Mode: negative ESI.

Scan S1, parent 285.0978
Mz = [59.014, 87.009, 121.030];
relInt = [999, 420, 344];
annotation = ["C2H3O2-", "C3H3O3- loss of C10H14O4", "C7H5O2- loss of C6H12O5"]
Result: The ion is C13H17O7-. This ion alone may not settle the call. Elutes at 962 s. Energy setting: 30.

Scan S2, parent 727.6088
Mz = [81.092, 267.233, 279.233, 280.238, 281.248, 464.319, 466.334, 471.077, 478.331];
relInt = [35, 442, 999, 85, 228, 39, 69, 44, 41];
annotation = ["", "C17H31O2-", "C18H31O2-", "", "C18H33O2-", "", "", "", ""]
Result: Best ion formula, uncertain: C43H83O8-. This ion alone may not settle the call. Elutes at 965 s. Energy setting: 30.

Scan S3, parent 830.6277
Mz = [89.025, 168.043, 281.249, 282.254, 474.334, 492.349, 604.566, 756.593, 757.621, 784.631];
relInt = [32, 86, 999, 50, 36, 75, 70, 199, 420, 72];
annotation = ["", "C4H11NO4P-", "C18H33O2-", "", "", "", "C39H74NO3-", "C43H83NO7P- loss of C3H6O2", "", ""]
Result: The ion is C46H89NO9P-. Likely class: Glycerophospholipids. Elutes at 967 s. Energy setting: 30.

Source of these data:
Instrument: Thermo Orbitrap ID-X Tribrid
Preparation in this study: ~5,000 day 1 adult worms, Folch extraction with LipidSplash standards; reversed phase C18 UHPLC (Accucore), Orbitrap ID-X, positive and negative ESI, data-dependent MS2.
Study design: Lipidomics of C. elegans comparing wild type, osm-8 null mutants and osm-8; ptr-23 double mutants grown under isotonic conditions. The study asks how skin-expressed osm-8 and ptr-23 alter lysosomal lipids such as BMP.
Method: negative mode lipidomics, C18
Run type: pooled QC
Sample: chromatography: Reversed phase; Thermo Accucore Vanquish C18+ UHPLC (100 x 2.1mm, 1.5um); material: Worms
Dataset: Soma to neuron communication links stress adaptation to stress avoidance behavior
